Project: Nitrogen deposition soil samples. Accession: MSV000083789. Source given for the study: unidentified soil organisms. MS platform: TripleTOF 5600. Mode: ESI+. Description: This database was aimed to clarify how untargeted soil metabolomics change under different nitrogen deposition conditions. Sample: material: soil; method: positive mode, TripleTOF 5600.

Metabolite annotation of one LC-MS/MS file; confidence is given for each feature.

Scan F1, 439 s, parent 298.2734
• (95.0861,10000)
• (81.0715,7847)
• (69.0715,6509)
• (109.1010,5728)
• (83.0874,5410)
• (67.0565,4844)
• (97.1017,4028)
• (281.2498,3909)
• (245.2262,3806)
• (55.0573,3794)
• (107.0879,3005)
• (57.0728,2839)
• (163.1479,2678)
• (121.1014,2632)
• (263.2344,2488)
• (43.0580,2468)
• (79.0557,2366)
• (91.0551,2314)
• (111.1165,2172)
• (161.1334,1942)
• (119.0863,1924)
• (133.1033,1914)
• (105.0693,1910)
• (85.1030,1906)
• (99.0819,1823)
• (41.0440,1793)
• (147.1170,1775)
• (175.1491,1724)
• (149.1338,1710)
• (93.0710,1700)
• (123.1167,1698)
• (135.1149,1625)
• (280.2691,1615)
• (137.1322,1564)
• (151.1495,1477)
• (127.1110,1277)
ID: Composition C18H36NO2+; not identified further.
Peak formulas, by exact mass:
m/z 79.0557 C6H7+
m/z 91.0551 C7H7+
m/z 93.0710 C7H9+
m/z 95.0861 C7H11+
m/z 97.1017 C7H13+
m/z 99.0819 C6H11O+
m/z 105.0693 C8H9+
m/z 109.1010 C8H13+
m/z 111.1165 C8H15+
m/z 119.0863 C9H11+
m/z 121.1014 C9H13+
m/z 123.1167 C9H15+
m/z 127.1110 C8H15O+
m/z 137.1322 C10H17+
m/z 147.1170 C11H15+
m/z 149.1338 C11H17+
m/z 151.1495 C11H19+
m/z 161.1334 C12H17+
m/z 163.1479 C12H19+
m/z 245.2262 C18H29+
m/z 281.2498 C18H33O2+

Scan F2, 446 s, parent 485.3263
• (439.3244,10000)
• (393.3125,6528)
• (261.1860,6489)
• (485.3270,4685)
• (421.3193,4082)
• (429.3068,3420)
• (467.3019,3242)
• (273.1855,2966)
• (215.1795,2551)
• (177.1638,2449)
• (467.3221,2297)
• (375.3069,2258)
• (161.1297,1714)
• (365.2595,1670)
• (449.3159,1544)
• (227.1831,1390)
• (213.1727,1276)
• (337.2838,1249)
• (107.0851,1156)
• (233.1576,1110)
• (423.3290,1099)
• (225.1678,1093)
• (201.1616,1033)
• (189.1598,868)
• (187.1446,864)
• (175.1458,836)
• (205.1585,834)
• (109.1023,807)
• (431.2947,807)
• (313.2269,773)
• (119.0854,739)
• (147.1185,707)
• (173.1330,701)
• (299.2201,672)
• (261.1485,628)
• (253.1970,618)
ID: Composition C30H45O5+; not identified further.
Peak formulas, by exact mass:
m/z 107.0851 C8H11+
m/z 109.1023 C8H13+
m/z 119.0854 C9H11+
m/z 173.1330 C13H17+
m/z 177.1638 C13H21+
m/z 205.1585 C14H21O+
m/z 215.1795 C16H23+
m/z 253.1970 C19H25+
m/z 261.1485 C16H21O3+
m/z 261.1860 C17H25O2+
m/z 273.1855 C18H25O2+
m/z 299.2201 C17H31O4+
m/z 375.3069 C28H39+
m/z 393.3125 C28H41O+
m/z 423.3290 C29H43O2+
m/z 431.2947 C30H39O2+
m/z 439.3244 C29H43O3+
m/z 485.3270 precursor

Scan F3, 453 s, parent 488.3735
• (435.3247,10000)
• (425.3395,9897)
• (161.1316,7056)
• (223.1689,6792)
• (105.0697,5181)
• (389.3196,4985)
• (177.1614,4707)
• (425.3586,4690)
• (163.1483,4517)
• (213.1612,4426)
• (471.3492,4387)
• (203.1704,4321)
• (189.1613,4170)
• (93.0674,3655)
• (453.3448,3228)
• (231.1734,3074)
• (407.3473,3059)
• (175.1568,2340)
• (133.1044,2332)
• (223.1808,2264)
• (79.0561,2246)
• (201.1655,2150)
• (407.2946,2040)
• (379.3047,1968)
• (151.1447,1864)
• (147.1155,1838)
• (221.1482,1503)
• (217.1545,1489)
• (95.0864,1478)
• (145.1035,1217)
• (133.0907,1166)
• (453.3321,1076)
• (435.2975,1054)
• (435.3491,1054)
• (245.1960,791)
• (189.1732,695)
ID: Composition C30H50NO4+; not identified further.
Peak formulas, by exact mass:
m/z 95.0864 C7H11+
m/z 105.0697 C8H9+
m/z 147.1155 C11H15+
m/z 161.1316 C12H17+
m/z 163.1483 C12H19+
m/z 201.1655 C15H21+
m/z 223.1689 C14H23O2+
m/z 231.1734 C16H23O+
m/z 389.3196 C29H41+
m/z 407.2946 C28H39O2+
m/z 425.3395 C29H45O2+
m/z 435.3247 C30H43O2+
m/z 435.3491 C27H47O4+
m/z 471.3492 C30H47O4+

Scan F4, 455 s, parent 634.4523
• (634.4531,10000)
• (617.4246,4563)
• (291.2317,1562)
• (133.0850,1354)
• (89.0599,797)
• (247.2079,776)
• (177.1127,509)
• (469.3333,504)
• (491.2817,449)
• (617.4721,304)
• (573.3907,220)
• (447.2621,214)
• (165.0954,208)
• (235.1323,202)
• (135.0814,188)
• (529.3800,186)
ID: Nonoxynol-9, CCCCCCCCCc1ccc(OCCOCCOCCOCCOCCOCCOCCOCCOCCO)cc1 or a close isomer (C33H60O10, [M+NH4]+).
Peak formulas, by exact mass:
m/z 89.0599 C4H9O2+
m/z 133.0850 C6H13O3+
m/z 135.0814 C9H11O+
m/z 177.1127 C8H17O4+
m/z 235.1323 C14H19O3+
m/z 247.2079 C17H27O+
m/z 291.2317 C19H31O2+
m/z 447.2621 C22H39O9+
m/z 469.3333 C23H49O9+
m/z 491.2817 C24H43O10+
m/z 617.4246 C33H61O10+
m/z 634.4531 precursor
Structure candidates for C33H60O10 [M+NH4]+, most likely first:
Nonoxynol-9, CCCCCCCCCc1ccc(OCCOCCOCCOCCOCCOCCOCCOCCOCCO)cc1 (0.49)
CCC(C)CCC(CC)c1ccc(OCCOCCOCCOCCOCCOCCOCCOCCOCCO)cc1 (0.07)
CCC(C)CC(C)(CC)c1ccc(OCCOCCOCCOCCOCCOCCOCCOCCOCCO)cc1 (0.06)
CCCCCCC(C)(C)c1ccc(OCCOCCOCCOCCOCCOCCOCCOCCOCCO)cc1 (0.05)
not listed (0.33)

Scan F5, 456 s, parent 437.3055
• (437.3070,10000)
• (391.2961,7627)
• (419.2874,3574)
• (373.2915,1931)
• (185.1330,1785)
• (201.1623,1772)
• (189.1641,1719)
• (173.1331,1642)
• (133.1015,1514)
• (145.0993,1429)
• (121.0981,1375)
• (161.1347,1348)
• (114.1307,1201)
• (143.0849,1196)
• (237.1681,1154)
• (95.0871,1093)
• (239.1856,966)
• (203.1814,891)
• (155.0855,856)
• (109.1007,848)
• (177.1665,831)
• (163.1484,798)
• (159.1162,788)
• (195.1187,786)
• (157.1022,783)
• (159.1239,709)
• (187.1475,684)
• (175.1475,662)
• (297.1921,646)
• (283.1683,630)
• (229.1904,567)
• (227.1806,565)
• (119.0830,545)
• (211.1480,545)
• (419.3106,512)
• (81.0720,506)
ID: Composition C29H41O3+; not identified further.
Peak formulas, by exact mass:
m/z 95.0871 C7H11+
m/z 109.1007 C8H13+
m/z 133.1015 C10H13+
m/z 143.0849 C11H11+
m/z 155.0855 C12H11+
m/z 157.1022 C12H13+
m/z 159.1162 C12H15+
m/z 163.1484 C12H19+
m/z 173.1331 C13H17+
m/z 175.1475 C13H19+
m/z 185.1330 C14H17+
m/z 187.1475 C14H19+
m/z 189.1641 C14H21+
m/z 195.1187 C15H15+
m/z 201.1623 C15H21+
m/z 203.1814 C15H23+
m/z 211.1480 C16H19+
m/z 227.1806 C17H23+
m/z 283.1683 C19H23O2+
m/z 373.2915 C28H37+
m/z 391.2961 C28H39O+
m/z 437.3070 precursor

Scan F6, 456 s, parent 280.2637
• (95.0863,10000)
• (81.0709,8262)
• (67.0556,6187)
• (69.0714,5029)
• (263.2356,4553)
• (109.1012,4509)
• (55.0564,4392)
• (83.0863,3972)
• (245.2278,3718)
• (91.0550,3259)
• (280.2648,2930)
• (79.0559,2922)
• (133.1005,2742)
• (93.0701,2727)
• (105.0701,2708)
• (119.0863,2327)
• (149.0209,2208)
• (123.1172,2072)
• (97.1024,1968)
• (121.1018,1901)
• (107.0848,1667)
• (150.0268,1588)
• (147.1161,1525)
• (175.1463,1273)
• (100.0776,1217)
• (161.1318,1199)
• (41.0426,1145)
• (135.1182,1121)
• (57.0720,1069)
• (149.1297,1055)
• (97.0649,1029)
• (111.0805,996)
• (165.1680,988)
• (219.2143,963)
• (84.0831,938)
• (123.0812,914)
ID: Composition C18H34NO+; not identified further.
Peak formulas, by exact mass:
m/z 67.0556 C5H7+
m/z 69.0714 C5H9+
m/z 81.0709 C6H9+
m/z 83.0863 C6H11+
m/z 91.0550 C7H7+
m/z 93.0701 C7H9+
m/z 95.0863 C7H11+
m/z 97.0649 C6H9O+
m/z 97.1024 C7H13+
m/z 105.0701 C8H9+
m/z 107.0848 C8H11+
m/z 109.1012 C8H13+
m/z 111.0805 C7H11O+
m/z 119.0863 C9H11+
m/z 121.1018 C9H13+
m/z 123.0812 C8H11O+
m/z 123.1172 C9H15+
m/z 133.1005 C10H13+
m/z 135.1182 C10H15+
m/z 147.1161 C11H15+
m/z 245.2278 C18H29+
m/z 263.2356 C18H31O+
m/z 280.2648 precursor

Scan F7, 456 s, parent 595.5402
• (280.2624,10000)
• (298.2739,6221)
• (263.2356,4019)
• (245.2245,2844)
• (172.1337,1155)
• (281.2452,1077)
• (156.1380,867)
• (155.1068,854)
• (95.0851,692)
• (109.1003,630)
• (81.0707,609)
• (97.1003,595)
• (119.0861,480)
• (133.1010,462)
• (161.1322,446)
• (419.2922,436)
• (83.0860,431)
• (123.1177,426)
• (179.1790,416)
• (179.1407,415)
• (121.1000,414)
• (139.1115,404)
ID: Composition C36H71N2O4+; not identified further.
Peak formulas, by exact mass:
m/z 81.0707 C6H9+
m/z 83.0860 C6H11+
m/z 95.0851 C7H11+
m/z 97.1003 C7H13+
m/z 109.1003 C8H13+
m/z 119.0861 C9H11+
m/z 121.1000 C9H13+
m/z 123.1177 C9H15+
m/z 133.1010 C10H13+
m/z 139.1115 C9H15O+
m/z 155.1068 C9H15O2+
m/z 156.1380 C9H18NO+
m/z 161.1322 C12H17+
m/z 172.1337 C9H18NO2+
m/z 179.1407 C7H19N2O3+
m/z 179.1790 C13H23+
m/z 263.2356 C18H31O+
m/z 280.2624 C18H34NO+
m/z 281.2452 C18H33O2+
m/z 298.2739 C18H36NO2+

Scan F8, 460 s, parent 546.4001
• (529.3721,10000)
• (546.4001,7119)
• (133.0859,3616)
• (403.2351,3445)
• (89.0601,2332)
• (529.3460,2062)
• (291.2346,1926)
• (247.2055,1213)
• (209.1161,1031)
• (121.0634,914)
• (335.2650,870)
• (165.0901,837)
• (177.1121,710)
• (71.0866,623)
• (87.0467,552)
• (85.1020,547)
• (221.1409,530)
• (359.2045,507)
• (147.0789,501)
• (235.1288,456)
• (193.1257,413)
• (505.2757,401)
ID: C29H56NO8+; most likely C29H52O8 as [M+NH4]+. No structure assigned.
Peak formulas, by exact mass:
m/z 71.0866 C5H11+
m/z 85.1020 C6H13+
m/z 121.0634 C8H9O+
m/z 165.0901 C10H13O2+
m/z 209.1161 C12H17O3+
m/z 247.2055 C17H27O+
m/z 291.2346 C19H31O2+
m/z 359.2045 C18H31O7+
m/z 403.2351 C20H35O8+
m/z 529.3721 C29H53O8+
m/z 546.4001 precursor
Structure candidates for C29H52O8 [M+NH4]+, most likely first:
CCCCCCC(C)(C)c1ccc(OCCOCCOCCOCCOCCOCCOCCO)cc1 (0.31)
CCCCCCCCCc1ccc(OCCOCCOCCOCCOCCOCCOCCO)cc1 (0.15)
CCC(C)CCC(CC)c1ccc(OCCOCCOCCOCCOCCOCCOCCO)cc1 (0.05)
CC(C)CCCCCCc1ccc(OCCOCCOCCOCCOCCOCCOCCO)cc1 (0.04)
not listed (0.45)

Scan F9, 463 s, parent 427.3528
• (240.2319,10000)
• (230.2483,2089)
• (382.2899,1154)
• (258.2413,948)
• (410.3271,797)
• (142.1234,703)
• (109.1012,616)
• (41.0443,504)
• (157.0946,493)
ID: Tentative composition C24H47N2O4+.
Peak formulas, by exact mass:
m/z 109.1012 C8H13+
m/z 142.1234 C8H16NO+
m/z 230.2483 C14H32NO+
m/z 240.2319 C15H30NO+
m/z 258.2413 C15H32NO2+
m/z 410.3271 C24H44NO4+

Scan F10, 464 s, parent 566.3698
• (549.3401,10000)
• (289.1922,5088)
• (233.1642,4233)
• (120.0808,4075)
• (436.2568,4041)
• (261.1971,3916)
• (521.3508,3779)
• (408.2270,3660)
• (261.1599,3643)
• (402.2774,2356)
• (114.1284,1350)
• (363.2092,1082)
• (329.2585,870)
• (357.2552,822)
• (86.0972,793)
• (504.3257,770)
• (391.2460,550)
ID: Composition C32H48N5O4+; not identified further.
Peak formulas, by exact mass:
m/z 86.0972 C5H12N+
m/z 114.1284 C7H16N+
m/z 120.0808 C8H10N+
m/z 233.1642 C14H21N2O+
m/z 261.1599 C15H21N2O2+
m/z 261.1971 C16H25N2O+
m/z 289.1922 C17H25N2O2+
m/z 329.2585 C21H33N2O+
m/z 363.2092 C23H27N2O2+
m/z 408.2270 C24H30N3O3+
m/z 436.2568 C26H34N3O3+
m/z 504.3257 C31H42N3O3+
m/z 521.3508 C31H45N4O3+
m/z 549.3401 C32H45N4O4+

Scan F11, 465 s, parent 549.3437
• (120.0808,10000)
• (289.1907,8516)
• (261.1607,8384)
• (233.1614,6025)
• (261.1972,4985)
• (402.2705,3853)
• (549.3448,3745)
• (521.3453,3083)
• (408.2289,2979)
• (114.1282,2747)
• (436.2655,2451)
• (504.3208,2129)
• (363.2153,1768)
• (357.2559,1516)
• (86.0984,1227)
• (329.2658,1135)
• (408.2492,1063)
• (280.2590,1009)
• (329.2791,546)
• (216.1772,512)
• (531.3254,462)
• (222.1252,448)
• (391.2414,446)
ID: C32H45N4O4+; most likely C32H44N4O4 as [M+H]+. No structure assigned.
Peak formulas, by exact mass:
m/z 114.1282 C7H16N+
m/z 120.0808 C8H10N+
m/z 233.1614 C9H21N4O3+
m/z 261.1607 C15H21N2O2+
m/z 261.1972 C16H25N2O+
m/z 289.1907 C17H25N2O2+
m/z 329.2658 C19H37O4+
m/z 329.2791 C18H37N2O3+
m/z 436.2655 C31H34NO+
m/z 504.3208 C31H42N3O3+
m/z 521.3453 C31H45N4O3+
m/z 549.3448 precursor

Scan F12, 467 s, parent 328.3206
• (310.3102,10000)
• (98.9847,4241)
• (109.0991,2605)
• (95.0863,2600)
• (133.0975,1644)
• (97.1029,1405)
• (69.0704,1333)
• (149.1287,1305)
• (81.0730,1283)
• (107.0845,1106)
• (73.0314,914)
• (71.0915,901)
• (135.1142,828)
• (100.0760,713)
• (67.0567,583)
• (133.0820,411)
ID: Composition C20H42NO2+; not identified further.
Peak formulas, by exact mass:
m/z 69.0704 C5H9+
m/z 95.0863 C7H11+
m/z 100.0760 C5H10NO+
m/z 107.0845 C8H11+
m/z 310.3102 C20H40NO+

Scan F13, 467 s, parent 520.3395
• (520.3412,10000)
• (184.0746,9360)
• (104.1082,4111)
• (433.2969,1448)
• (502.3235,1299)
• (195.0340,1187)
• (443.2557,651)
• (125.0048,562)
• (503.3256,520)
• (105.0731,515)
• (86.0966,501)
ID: Fragments are those of a lysophosphatidylcholine. Mass fits LPC 18:2, C26H50NO7P, as [M+H]+.
Peak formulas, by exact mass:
m/z 86.0966 C5H12N+
m/z 104.1082 C5H14NO+
m/z 443.2557 C23H40O6P+
m/z 520.3412 precursor

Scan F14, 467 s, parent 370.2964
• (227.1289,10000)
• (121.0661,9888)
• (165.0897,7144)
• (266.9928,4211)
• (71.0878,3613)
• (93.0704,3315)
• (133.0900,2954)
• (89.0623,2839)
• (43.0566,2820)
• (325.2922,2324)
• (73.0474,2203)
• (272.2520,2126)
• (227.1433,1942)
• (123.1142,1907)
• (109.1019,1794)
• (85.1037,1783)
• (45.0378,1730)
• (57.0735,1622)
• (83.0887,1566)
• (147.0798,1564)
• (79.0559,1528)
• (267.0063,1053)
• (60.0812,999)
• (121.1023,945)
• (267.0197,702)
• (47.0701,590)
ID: Composition C21H40NO4+; not identified further.
Peak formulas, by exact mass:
m/z 93.0704 C7H9+
m/z 109.1019 C8H13+
m/z 121.0661 C8H9O+
m/z 121.1023 C9H13+
m/z 147.0798 C10H11O+
m/z 165.0897 C10H13O2+
m/z 227.1289 C12H19O4+

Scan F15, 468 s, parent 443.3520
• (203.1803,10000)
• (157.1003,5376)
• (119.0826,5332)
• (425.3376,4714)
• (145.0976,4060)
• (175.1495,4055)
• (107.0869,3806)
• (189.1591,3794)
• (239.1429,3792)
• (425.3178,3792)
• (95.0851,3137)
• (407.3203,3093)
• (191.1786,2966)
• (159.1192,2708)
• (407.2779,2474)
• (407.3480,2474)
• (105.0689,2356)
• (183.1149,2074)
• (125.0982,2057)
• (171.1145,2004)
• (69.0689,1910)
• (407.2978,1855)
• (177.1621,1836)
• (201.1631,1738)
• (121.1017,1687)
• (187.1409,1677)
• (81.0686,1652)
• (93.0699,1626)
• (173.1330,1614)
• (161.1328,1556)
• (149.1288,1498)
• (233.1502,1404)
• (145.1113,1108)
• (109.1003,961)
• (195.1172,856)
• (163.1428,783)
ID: Composition C29H47O3+; not identified further.
Peak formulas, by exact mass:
m/z 69.0689 C5H9+
m/z 81.0686 C6H9+
m/z 93.0699 C7H9+
m/z 95.0851 C7H11+
m/z 105.0689 C8H9+
m/z 107.0869 C8H11+
m/z 109.1003 C8H13+
m/z 121.1017 C9H13+
m/z 157.1003 C12H13+
m/z 161.1328 C12H17+
m/z 173.1330 C13H17+
m/z 175.1495 C13H19+
m/z 191.1786 C14H23+
m/z 195.1172 C15H15+
m/z 201.1631 C15H21+
m/z 203.1803 C15H23+
m/z 239.1429 C17H19O+
m/z 425.3376 C29H45O2+

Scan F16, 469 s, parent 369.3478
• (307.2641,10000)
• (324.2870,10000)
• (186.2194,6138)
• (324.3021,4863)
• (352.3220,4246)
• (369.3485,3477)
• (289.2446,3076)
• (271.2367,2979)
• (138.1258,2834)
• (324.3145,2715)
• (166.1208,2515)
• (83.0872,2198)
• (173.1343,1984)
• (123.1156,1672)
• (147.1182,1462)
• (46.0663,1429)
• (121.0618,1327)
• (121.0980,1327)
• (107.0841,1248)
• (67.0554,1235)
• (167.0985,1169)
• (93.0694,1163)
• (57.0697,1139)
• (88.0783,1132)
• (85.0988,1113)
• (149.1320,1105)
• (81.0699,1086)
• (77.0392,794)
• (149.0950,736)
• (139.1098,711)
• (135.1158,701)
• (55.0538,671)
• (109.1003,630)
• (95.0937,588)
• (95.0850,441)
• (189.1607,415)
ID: Composition C22H45N2O2+; not identified further. Another ion of the same compound would help confirm this.
Peak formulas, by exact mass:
m/z 46.0663 C2H8N+
m/z 55.0538 C4H7+
m/z 57.0697 C4H9+
m/z 67.0554 C5H7+
m/z 77.0392 C6H5+
m/z 81.0699 C6H9+
m/z 93.0694 C7H9+
m/z 95.0850 C7H11+
m/z 107.0841 C8H11+
m/z 109.1003 C8H13+
m/z 121.0980 C4H13N2O2+
m/z 123.1156 C9H15+
m/z 135.1158 C10H15+
m/z 147.1182 C11H15+
m/z 149.0950 C10H13O+
m/z 149.1320 C11H17+
m/z 189.1607 C9H21N2O2+
m/z 271.2367 C15H31N2O2+
m/z 324.2870 C20H38NO2+
m/z 352.3220 C22H42NO2+
m/z 369.3485 precursor

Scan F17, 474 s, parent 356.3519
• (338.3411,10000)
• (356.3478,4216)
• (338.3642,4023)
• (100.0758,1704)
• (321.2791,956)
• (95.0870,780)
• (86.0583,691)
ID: Composition C22H46NO2+; not identified further.
Peak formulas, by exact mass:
m/z 95.0870 C7H11+
m/z 100.0758 C5H10NO+
m/z 338.3411 C22H44NO+

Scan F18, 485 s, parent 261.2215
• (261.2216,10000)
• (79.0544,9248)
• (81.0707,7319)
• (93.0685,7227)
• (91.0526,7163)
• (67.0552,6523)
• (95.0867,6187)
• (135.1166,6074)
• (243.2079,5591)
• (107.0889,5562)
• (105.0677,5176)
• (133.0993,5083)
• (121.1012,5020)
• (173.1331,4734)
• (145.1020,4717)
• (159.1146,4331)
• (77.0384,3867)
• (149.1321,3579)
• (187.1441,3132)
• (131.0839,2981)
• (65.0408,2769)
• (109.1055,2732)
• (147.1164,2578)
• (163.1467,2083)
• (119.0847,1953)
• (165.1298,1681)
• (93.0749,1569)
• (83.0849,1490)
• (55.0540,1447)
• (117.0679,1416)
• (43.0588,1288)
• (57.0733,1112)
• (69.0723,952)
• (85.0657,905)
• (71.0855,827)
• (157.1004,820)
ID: Composition C18H29O+; not identified further.
Peak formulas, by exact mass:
m/z 55.0540 C4H7+
m/z 67.0552 C5H7+
m/z 71.0855 C5H11+
m/z 77.0384 C6H5+
m/z 79.0544 C6H7+
m/z 81.0707 C6H9+
m/z 83.0849 C6H11+
m/z 85.0657 C5H9O+
m/z 93.0685 C7H9+
m/z 95.0867 C7H11+
m/z 119.0847 C9H11+
m/z 121.1012 C9H13+
m/z 135.1166 C10H15+
m/z 145.1020 C11H13+
m/z 147.1164 C11H15+
m/z 149.1321 C11H17+
m/z 163.1467 C12H19+
m/z 173.1331 C13H17+
m/z 261.2216 precursor
